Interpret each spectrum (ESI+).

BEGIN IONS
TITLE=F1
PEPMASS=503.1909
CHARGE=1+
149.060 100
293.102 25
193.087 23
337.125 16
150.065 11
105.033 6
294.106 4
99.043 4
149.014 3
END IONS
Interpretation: C26H31O10+; most likely C26H30O10 as [M+H]+. No structure assigned. Class: Benzene and substituted derivatives. (p = 0.98). Retention 5.6 min.
Peak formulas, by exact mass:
99.043 = C5H7O2+
105.033 = C7H5O+
149.060 = C9H9O2+
193.087 = C11H13O3+
293.102 = C15H17O6+
Structure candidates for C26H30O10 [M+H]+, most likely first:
0.22 O=C(CCC(=O)OCCOCCOC(=O)c1ccccc1)OCCOCCOC(=O)c1ccccc1 (in silico)
0.78 something else

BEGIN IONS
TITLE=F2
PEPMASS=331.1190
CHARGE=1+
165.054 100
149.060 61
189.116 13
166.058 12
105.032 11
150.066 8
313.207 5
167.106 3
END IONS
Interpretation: C18H19O6+; most likely C18H18O6 as [M+H]+. No structure assigned. Class: Benzene and substituted derivatives. (p = 0.94). Retention 4.7 min.
Peak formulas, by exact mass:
105.032 = C7H5O+
149.060 = C9H9O2+ (C9H10O4 lost)
165.054 = C9H9O3+ (C9H10O3 lost)
Structure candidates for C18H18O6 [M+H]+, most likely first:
0.17 O=C(OCCOCCOC(=O)c1ccc(O)cc1)c1ccccc1 (in silico)
0.06 O=C(OCCOCCOC(=O)c1ccccc1O)c1ccccc1 (in silico)
0.77 something else

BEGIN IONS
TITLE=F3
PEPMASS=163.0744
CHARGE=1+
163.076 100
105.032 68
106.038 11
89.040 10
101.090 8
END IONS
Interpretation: Ion formula C10H11O2+; adduct and structure open. Possibly formed in the source. (p = 0.92). Retention 5.6 min.
Peak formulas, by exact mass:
89.040 = C7H5+ (C3H6O2 lost)
105.032 = C7H5O+ (C3H6O lost)
163.076 = C10H11O2+ precursor

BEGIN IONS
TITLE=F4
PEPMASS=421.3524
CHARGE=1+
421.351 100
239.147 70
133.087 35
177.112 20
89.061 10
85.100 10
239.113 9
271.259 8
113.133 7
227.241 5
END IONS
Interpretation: C23H49O6+; most likely C23H48O6 as [M+H]+. No structure assigned. Class: Organooxygen compounds. (p = 0.93). Retention 6.7 min.
Peak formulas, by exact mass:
85.100 = C6H13+
113.133 = C8H17+
239.147 = C10H23O6+ (C13H26 lost)
421.351 = C23H49O6+ precursor
Structure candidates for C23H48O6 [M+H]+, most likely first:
0.46 2-[2-[2-[2-(2-tridecoxyethoxy)ethoxy]ethoxy]ethoxy]ethanol, CCCCCCCCCCCCCOCCOCCOCCOCCOCCO
0.04 CC(C)CC(C)CC(C)CC(C)COCCOCCOCCOCCOCCO
0.03 CC(C)CC(C)CCCC(C)CCOCCOCCOCCOCCOCCO
0.47 something else

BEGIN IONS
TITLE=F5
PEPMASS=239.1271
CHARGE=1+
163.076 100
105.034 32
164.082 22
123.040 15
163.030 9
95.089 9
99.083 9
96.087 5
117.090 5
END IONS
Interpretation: C13H19O4+; most likely C13H18O4 as [M+H]+. No structure assigned. Class: Benzene and substituted derivatives. (p = 0.97). Retention 7.0 min.
Peak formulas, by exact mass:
105.034 = C7H5O+ (C6H14O3 lost)
117.090 = C6H13O2+ (C7H6O2 lost)
163.076 = C10H11O2+ (C3H8O2 lost)
Structure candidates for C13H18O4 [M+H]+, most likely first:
0.30 1-(2-hydroxypropoxy)propan-2-yl benzoate, CC(O)COCC(C)OC(=O)c1ccccc1
0.12 3-(3-hydroxypropoxy)propyl benzoate, O=C(OCCCOCCCO)c1ccccc1
0.06 2-(2-hydroxypropoxy)propyl benzoate, CC(O)COC(C)COC(=O)c1ccccc1
0.06 1-(1-hydroxypropan-2-yloxy)propan-2-yl benzoate, CC(CO)OCC(C)OC(=O)c1ccccc1
0.03 2-(1-hydroxypropan-2-yloxy)propyl benzoate, CC(CO)OC(C)COC(=O)c1ccccc1
0.43 something else

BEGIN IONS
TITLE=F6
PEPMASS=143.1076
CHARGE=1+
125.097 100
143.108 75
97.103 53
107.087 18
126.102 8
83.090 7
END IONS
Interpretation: C8H15O2+; most likely C8H14O2 as [M+H]+. No structure assigned. (p = 0.98). Retention 2.7 min.
Peak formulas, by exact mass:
97.103 = C7H13+ (CH2O2 lost)
107.087 = C8H11+ (2 H2O lost)
125.097 = C8H13O+ (H2O lost)
143.108 = C8H15O2+ precursor
Structure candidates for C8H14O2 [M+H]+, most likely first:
0.29 CCCC1CCCC(=O)O1
0.12 gamma-Octanolactone, CCCCC1CCC(=O)O1
0.59 something else

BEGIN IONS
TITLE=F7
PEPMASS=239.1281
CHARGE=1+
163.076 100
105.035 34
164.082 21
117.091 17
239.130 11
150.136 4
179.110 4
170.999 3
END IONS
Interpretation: C13H19O4+; most likely C13H18O4 as [M+H]+. No structure assigned. Class: Benzene and substituted derivatives. (p = 0.98). Retention 4.7 min.
Peak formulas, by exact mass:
105.035 = C7H5O+ (C6H14O3 lost)
117.091 = C6H13O2+ (C7H6O2 lost)
163.076 = C10H11O2+ (C3H8O2 lost)
239.130 = C13H19O4+ precursor
Structure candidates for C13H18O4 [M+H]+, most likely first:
0.30 1-(2-hydroxypropoxy)propan-2-yl benzoate, CC(O)COCC(C)OC(=O)c1ccccc1
0.12 3-(3-hydroxypropoxy)propyl benzoate, O=C(OCCCOCCCO)c1ccccc1
0.06 2-(2-hydroxypropoxy)propyl benzoate, CC(O)COC(C)COC(=O)c1ccccc1
0.06 1-(1-hydroxypropan-2-yloxy)propan-2-yl benzoate, CC(CO)OCC(C)OC(=O)c1ccccc1
0.03 2-(1-hydroxypropan-2-yloxy)propyl benzoate, CC(CO)OC(C)COC(=O)c1ccccc1
0.43 something else

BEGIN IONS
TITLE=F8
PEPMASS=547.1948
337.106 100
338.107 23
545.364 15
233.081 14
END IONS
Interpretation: Unassigned. Retention 5.7 min.

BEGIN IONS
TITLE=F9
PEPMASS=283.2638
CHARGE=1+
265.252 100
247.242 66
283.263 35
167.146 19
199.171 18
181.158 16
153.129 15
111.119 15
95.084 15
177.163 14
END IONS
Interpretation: Ion formula C18H35O2+; adduct and structure open. Class: Fatty Acyls. (p = 0.99). Retention 7.7 min.
Peak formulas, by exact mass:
95.084 = C7H11+ (C11H24O2 lost)
153.129 = C10H17O+ (C8H18O lost)
181.158 = C12H21O+ (C6H14O lost)
199.171 = C12H23O2+ (C6H12 lost)
247.242 = C18H31+ (2 H2O lost)
265.252 = C18H33O+ (H2O lost)
283.263 = C18H35O2+ precursor

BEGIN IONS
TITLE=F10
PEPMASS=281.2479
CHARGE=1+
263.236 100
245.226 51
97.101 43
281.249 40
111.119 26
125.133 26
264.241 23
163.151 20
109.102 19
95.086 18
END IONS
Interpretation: C18H33O2+; most likely C18H32O2 as [M+H]+. No structure assigned. (p = 0.92). Retention 6.0 min.
Peak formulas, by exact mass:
95.086 = C7H11+ (C11H22O2 lost)
97.101 = C7H13+ (C11H20O2 lost)
109.102 = C8H13+ (C10H20O2 lost)
125.133 = C9H17+ (C9H16O2 lost)
245.226 = C18H29+ (2 H2O lost)
263.236 = C18H31O+ (H2O lost)
281.249 = C18H33O2+ precursor

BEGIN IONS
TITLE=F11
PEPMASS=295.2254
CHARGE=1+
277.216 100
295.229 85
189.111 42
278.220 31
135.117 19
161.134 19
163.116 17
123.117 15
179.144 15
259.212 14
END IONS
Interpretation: Ion formula C18H31O3+; adduct and structure open. (p = 0.98). Retention 4.2 min.
Peak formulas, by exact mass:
123.117 = C9H15+ (C9H16O3 lost)
135.117 = C10H15+ (C8H16O3 lost)
161.134 = C12H17+ (C6H14O3 lost)
179.144 = C12H19O+ (C6H12O2 lost)
277.216 = C18H29O2+ (H2O lost)
295.229 = C18H31O3+ precursor

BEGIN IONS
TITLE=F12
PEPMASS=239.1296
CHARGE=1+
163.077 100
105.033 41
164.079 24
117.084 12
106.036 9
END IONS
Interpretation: C13H19O4+; most likely C13H18O4 as [M+H]+. No structure assigned. Class: Benzene and substituted derivatives. (p = 1.00). Retention 7.1 min.
Peak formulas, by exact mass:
105.033 = C7H5O+ (C6H14O3 lost)
163.077 = C10H11O2+ (C3H8O2 lost)
Structure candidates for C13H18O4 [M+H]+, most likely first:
0.30 1-(2-hydroxypropoxy)propan-2-yl benzoate, CC(O)COCC(C)OC(=O)c1ccccc1
0.12 3-(3-hydroxypropoxy)propyl benzoate, O=C(OCCCOCCCO)c1ccccc1
0.06 2-(2-hydroxypropoxy)propyl benzoate, CC(O)COC(C)COC(=O)c1ccccc1
0.06 1-(1-hydroxypropan-2-yloxy)propan-2-yl benzoate, CC(CO)OCC(C)OC(=O)c1ccccc1
0.03 2-(1-hydroxypropan-2-yloxy)propyl benzoate, CC(CO)OC(C)COC(=O)c1ccccc1
0.43 something else

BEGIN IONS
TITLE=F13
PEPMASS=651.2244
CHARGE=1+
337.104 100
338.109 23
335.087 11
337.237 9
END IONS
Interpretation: Ion formula C36H36NaO10+; adduct and structure open. (p = 0.98). Retention 4.9 min.

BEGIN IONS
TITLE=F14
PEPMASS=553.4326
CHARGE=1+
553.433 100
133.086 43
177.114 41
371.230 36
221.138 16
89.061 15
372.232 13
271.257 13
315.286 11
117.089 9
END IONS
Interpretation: C29H61O9+; most likely C29H60O9 as [M+H]+. No structure assigned. Class: Organooxygen compounds. (p = 0.93). Retention 6.6 min.
Peak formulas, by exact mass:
89.061 = C4H9O2+
133.086 = C6H13O3+
177.114 = C8H17O4+
221.138 = C10H21O5+
371.230 = C16H35O9+ (C13H26 lost)
553.433 = C29H61O9+ precursor
Structure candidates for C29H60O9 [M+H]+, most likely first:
0.36 CCCCCCCCCCCCCOCCOCCOCCOCCOCCOCCOCCOCCO
0.05 CC(C)CCCCCCCCCCOCCOCCOCCOCCOCCOCCOCCOCCO
0.59 something else

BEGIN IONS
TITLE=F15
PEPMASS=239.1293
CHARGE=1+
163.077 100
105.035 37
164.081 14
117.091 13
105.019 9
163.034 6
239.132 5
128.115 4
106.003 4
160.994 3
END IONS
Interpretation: C13H19O4+; most likely C13H18O4 as [M+H]+. No structure assigned. Class: Benzene and substituted derivatives. (p = 0.97). Retention 5.2 min.
Peak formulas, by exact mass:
105.019 = C3H5O4+ (C10H14 lost)
105.035 = C7H5O+ (C6H14O3 lost)
117.091 = C6H13O2+ (C7H6O2 lost)
163.077 = C10H11O2+ (C3H8O2 lost)
Structure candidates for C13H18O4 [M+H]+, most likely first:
0.30 1-(2-hydroxypropoxy)propan-2-yl benzoate, CC(O)COCC(C)OC(=O)c1ccccc1
0.12 3-(3-hydroxypropoxy)propyl benzoate, O=C(OCCCOCCCO)c1ccccc1
0.06 2-(2-hydroxypropoxy)propyl benzoate, CC(O)COC(C)COC(=O)c1ccccc1
0.06 1-(1-hydroxypropan-2-yloxy)propan-2-yl benzoate, CC(CO)OCC(C)OC(=O)c1ccccc1
0.03 2-(1-hydroxypropan-2-yloxy)propyl benzoate, CC(CO)OC(C)COC(=O)c1ccccc1
0.43 something else

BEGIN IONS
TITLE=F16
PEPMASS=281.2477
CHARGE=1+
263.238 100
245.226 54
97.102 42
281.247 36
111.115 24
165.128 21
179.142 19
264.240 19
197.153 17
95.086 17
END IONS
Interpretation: Ion formula C18H33O2+; adduct and structure open. Class: Fatty Acyls. (p = 1.00). Retention 6.2 min.
Peak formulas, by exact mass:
95.086 = C7H11+ (C11H22O2 lost)
97.102 = C7H13+ (C11H20O2 lost)
111.115 = C8H15+ (C10H18O2 lost)
165.128 = C11H17O+ (C7H16O lost)
179.142 = C12H19O+ (C6H14O lost)
197.153 = C12H21O2+ (C6H12 lost)
245.226 = C18H29+ (2 H2O lost)
263.238 = C18H31O+ (H2O lost)
281.247 = C18H33O2+ precursor

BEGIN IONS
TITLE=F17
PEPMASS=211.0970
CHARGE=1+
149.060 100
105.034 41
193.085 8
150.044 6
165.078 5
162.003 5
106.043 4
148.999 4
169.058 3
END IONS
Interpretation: C11H15O4+; most likely C11H14O4 as [M+H]+. No structure assigned. (p = 0.82). Retention 2.0 min.
Peak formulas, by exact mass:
105.034 = C7H5O+ (C4H10O3 lost)
149.060 = C9H9O2+ (C2H6O2 lost)
193.085 = C11H13O3+ (H2O lost)
Structure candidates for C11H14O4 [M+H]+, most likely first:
0.25 2-(2-Hydroxyethoxy)ethyl benzoate, O=C(OCCOCCO)c1ccccc1
0.75 something else

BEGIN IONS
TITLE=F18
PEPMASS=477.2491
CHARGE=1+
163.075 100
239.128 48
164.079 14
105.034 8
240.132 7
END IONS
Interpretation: Ion formula C26H37O8+; adduct and structure open. Class: Benzene and substituted derivatives. (p = 0.99). Retention 4.1 min.
Peak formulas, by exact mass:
105.034 = C7H5O+
163.075 = C10H11O2+
239.128 = C13H19O4+
Structure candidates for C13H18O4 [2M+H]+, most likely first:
0.30 1-(2-hydroxypropoxy)propan-2-yl benzoate, CC(O)COCC(C)OC(=O)c1ccccc1
0.12 3-(3-hydroxypropoxy)propyl benzoate, O=C(OCCCOCCCO)c1ccccc1
0.08 1-(1-hydroxypropan-2-yloxy)propan-2-yl benzoate, CC(CO)OCC(C)OC(=O)c1ccccc1
0.07 2-(2-hydroxypropoxy)propyl benzoate, CC(O)COC(C)COC(=O)c1ccccc1
0.43 something else

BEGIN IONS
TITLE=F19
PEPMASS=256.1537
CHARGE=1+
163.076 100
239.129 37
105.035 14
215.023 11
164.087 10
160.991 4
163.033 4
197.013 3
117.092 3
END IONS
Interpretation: C13H22NO4+; most likely C13H18O4 as [M+NH4]+. No structure assigned. (p = 0.94). Retention 4.1 min.
Peak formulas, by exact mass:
105.035 = C7H5O+ (C6H17NO3 lost)
163.076 = C10H11O2+ (C3H11NO2 lost)
239.129 = C13H19O4+ (NH3 lost)
Structure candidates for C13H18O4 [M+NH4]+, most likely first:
0.28 1-(2-hydroxypropoxy)propan-2-yl benzoate, CC(O)COCC(C)OC(=O)c1ccccc1
0.09 1-(1-hydroxypropan-2-yloxy)propan-2-yl benzoate, CC(CO)OCC(C)OC(=O)c1ccccc1
0.07 2-(2-hydroxypropoxy)propyl benzoate, CC(O)COC(C)COC(=O)c1ccccc1
0.03 2-(1-hydroxypropan-2-yloxy)propyl benzoate, CC(CO)OC(C)COC(=O)c1ccccc1
0.53 something else

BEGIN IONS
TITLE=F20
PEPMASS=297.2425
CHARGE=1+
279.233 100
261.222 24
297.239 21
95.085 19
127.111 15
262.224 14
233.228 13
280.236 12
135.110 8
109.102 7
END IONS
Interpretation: Ion formula C18H33O3+; adduct and structure open. (p = 0.99). Retention 4.9 min.
Peak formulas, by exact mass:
95.085 = C7H11+
109.102 = C8H13+ (C10H20O3 lost)
127.111 = C8H15O+ (C10H18O2 lost)
233.228 = C17H29+ (CH2O2 + H2O lost)
261.222 = C18H29O+ (2 H2O lost)
279.233 = C18H31O2+ (H2O lost)
297.239 = C18H33O3+ precursor

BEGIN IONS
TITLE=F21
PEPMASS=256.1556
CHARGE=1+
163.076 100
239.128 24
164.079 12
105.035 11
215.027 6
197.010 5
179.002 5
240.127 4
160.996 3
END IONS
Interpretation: C13H22NO4+; most likely C13H18O4 as [M+NH4]+. No structure assigned. Class: Benzene and substituted derivatives. (p = 0.96). Retention 4.0 min.
Peak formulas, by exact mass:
105.035 = C7H5O+ (C6H17NO3 lost)
163.076 = C10H11O2+ (C3H11NO2 lost)
239.128 = C13H19O4+ (NH3 lost)
Structure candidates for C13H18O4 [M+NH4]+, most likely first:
0.28 1-(2-hydroxypropoxy)propan-2-yl benzoate, CC(O)COCC(C)OC(=O)c1ccccc1
0.09 1-(1-hydroxypropan-2-yloxy)propan-2-yl benzoate, CC(CO)OCC(C)OC(=O)c1ccccc1
0.07 2-(2-hydroxypropoxy)propyl benzoate, CC(O)COC(C)COC(=O)c1ccccc1
0.03 2-(1-hydroxypropan-2-yloxy)propyl benzoate, CC(CO)OC(C)COC(=O)c1ccccc1
0.53 something else

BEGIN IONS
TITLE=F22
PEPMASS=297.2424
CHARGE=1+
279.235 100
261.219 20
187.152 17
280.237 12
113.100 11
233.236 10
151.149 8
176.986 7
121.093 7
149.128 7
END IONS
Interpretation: Ion formula C18H33O3+; adduct and structure open. (p = 0.98). Retention 4.8 min.
Peak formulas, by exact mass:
151.149 = C11H19+ (C7H14O3 lost)
261.219 = C18H29O+ (2 H2O lost)
279.235 = C18H31O2+ (H2O lost)

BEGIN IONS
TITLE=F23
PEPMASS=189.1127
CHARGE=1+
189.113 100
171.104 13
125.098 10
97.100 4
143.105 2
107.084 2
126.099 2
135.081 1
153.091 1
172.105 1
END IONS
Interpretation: Putatively Azelaic acid (C9H16O4, [M+H]+): O=C(O)CCCCCCCC(=O)O. Belongs to Lipids and lipid-like molecules > Fatty Acyls. Retention 3.1 min.
Peak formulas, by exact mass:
97.100 = C7H13+ (C2H4O4 lost)
107.084 = C8H11+ (CH6O4 lost)
125.098 = C8H13O+ (CH2O2 + H2O lost)
135.081 = C9H11O+ (3 H2O lost)
143.105 = C8H15O2+ (CH2O2 lost)
153.091 = C9H13O2+ (2 H2O lost)
171.104 = C9H15O3+ (H2O lost)
189.113 = C9H17O4+ precursor

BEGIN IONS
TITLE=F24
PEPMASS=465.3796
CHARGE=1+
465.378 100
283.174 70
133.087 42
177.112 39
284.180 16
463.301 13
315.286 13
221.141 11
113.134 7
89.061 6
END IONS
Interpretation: C25H53O7+; most likely C25H52O7 as [M+H]+. No structure assigned. (p = 0.95). Retention 6.6 min.
Peak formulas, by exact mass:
113.134 = C8H17+
283.174 = C12H27O7+ (C13H26 lost)
315.286 = C19H39O3+ (C6H14O4 lost)
465.378 = C25H53O7+ precursor
Structure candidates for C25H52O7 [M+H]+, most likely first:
0.34 CCCCCCCCCCCCCOCCOCCOCCOCCOCCOCCO
0.13 CC(C)CCCCCCCCCCOCCOCCOCCOCCOCCOCCO
0.53 something else

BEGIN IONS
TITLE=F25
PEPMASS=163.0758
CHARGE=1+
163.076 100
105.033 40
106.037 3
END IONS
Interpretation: Ion formula C10H11O2+; adduct and structure open. Possibly formed in the source. (p = 1.00). Retention 4.0 min.
Peak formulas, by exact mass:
105.033 = C7H5O+ (C3H6O lost)
163.076 = C10H11O2+ precursor

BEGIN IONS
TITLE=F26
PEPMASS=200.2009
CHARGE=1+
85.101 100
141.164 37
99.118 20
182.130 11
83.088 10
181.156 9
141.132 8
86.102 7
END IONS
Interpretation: Ion formula C12H26NO+; adduct and structure open. (p = 0.99). Retention 5.5 min.
Peak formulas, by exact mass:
85.101 = C6H13+ (C6H13NO lost)
99.118 = C7H15+ (C5H11NO lost)
141.164 = C10H21+ (C2H5NO lost)

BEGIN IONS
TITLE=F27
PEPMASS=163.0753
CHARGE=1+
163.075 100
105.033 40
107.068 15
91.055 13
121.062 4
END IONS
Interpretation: C10H11O2+; most likely C10H10O2 as [M+H]+. No structure assigned. (p = 0.90). Retention 3.5 min.
Peak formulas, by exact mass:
91.055 = C7H7+ (C3H4O2 lost)
105.033 = C7H5O+ (C3H6O lost)
163.075 = C10H11O2+ precursor
Structure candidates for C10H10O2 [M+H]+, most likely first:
0.30 3-methyl-2,4-benzodioxepine, CC1OC=c2ccccc2=CO1
0.18 Benzoylacetone, CC(=O)CC(=O)c1ccccc1
0.11 Allyl benzoate, C=CCOC(=O)c1ccccc1
0.41 something else

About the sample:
Organism: Homo sapiens
Mass spectrometer: maXis
Extract: 80% methanol
Clinical group: deceased
Material: skin swab
Method: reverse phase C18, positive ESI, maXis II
Treatment: decomposition of donor body outdoors
Dataset: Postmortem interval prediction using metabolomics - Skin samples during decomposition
